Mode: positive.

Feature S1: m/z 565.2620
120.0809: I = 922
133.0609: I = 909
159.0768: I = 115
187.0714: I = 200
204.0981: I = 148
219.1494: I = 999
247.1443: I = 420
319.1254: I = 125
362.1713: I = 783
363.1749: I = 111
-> Likely formula C25H36N6O9 ([M+H]+, ion C25H37N6O9+). (p = 1.00). Eluted at 59 s.
Peaks: 362.1713: C18H24N3O5+ | 319.1254: C11H19N4O7+ | 247.1443: C14H19N2O2+ | 219.1494: C13H19N2O+ | 204.0981: C7H14N3O4+ | 187.0714: C7H11N2O4+ | 159.0768: C6H11N2O3+ | 133.0609: C4H9N2O3+ | 120.0809: C8H10N+

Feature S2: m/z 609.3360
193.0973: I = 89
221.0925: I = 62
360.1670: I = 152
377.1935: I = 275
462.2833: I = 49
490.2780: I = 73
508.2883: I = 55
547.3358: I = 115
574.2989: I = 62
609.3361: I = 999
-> Likely formula C27H44N8O8 ([M+H]+, ion C27H45N8O8+). (p = 0.99). Eluted at 97 s.
Peaks: 609.3361: precursor | 574.2989: C27H40N7O7+ (H2O + NH3 lost) | 547.3358: C26H43N8O5+ (CH2O3 lost) | 508.2883: C23H38N7O6+ (C4H7NO2 lost) | 490.2780: C23H36N7O5+ (C4H9NO3 lost) | 221.0925: C11H13N2O3+ | 193.0973: C10H13N2O2+

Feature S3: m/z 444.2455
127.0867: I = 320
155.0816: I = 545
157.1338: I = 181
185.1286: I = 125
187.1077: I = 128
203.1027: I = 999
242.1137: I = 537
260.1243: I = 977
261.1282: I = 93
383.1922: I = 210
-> Likely formula C19H33N5O7 ([M+H]+, ion C19H34N5O7+). (p = 0.96). Eluted at 62 s.
Peaks: 383.1922: C17H27N4O6+ (C2H7NO lost) | 260.1243: C10H18N3O5+ (C9H16N2O2 lost) | 242.1137: C10H16N3O4+ | 203.1027: C8H15N2O4+ | 187.1077: C8H15N2O3+ | 185.1286: C9H17N2O2+ | 157.1338: C8H17N2O+ | 155.0816: C7H11N2O2+ | 127.0867: C6H11N2O+

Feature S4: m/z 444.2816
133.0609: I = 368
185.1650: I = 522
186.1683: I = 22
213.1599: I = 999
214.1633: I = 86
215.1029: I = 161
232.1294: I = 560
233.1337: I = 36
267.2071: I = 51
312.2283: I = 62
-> Likely formula C20H37N5O6 ([M+H]+, ion C20H38N5O6+). (p = 0.98). Eluted at 92 s.
Peaks: 312.2283: C16H30N3O3+ (C4H8N2O3 lost) | 267.2071: C15H27N2O2+ (C5H11N3O4 lost) | 232.1294: C9H18N3O4+ | 215.1029: C9H15N2O4+ | 213.1599: C11H21N2O2+ | 185.1650: C10H21N2O+ | 133.0609: C4H9N2O3+
Structure candidates for C20H37N5O6 [M+H]+, most likely first: CC(C)CC(NC(=O)C(N)C(C)C)C(=O)NC(C(=O)NC(CC(N)=O)C(=O)O)C(C)C (0.24) | CCC(C)C(NC(=O)C(N)C(C)C)C(=O)NC(C(=O)NC(CC(N)=O)C(=O)O)C(C)C (in silico) (0.12) | something else (0.64)

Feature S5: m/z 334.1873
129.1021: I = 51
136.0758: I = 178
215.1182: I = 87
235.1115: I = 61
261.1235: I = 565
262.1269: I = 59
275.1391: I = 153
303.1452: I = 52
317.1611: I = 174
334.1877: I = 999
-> Formula C16H23N5O3 ([M+H]+), rings plus double bonds: 8. No structure assigned. Eluted at 39 s.
Peaks: 334.1877: precursor | 317.1611: C16H21N4O3+ (NH3 lost) | 303.1452: C15H19N4O3+ (CH5N lost) | 275.1391: C15H19N2O3+ (CH5N3 lost) | 261.1235: C14H17N2O3+ (C2H7N3 lost) | 235.1115: C15H13N3+• | 215.1182: C13H15N2O+ (C3H9N3O2 lost) | 136.0758: C8H10NO+ (C8H14N4O2 lost) | 129.1021: C6H13N2O+

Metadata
Organism: Mitsuaria sp. BK045
Acquired on: Q Exactive
This injection: extract: methanol-water (1:1); strain: Mitsuaria sp. BK045; method: C18 reverse phase, positive mode, Q Exactive; material: culture supernatant; medium: R2A
Dataset: Populus trees 153 microbial isolates
Keywords: Populus tree, Plant-microbiome
MassIVE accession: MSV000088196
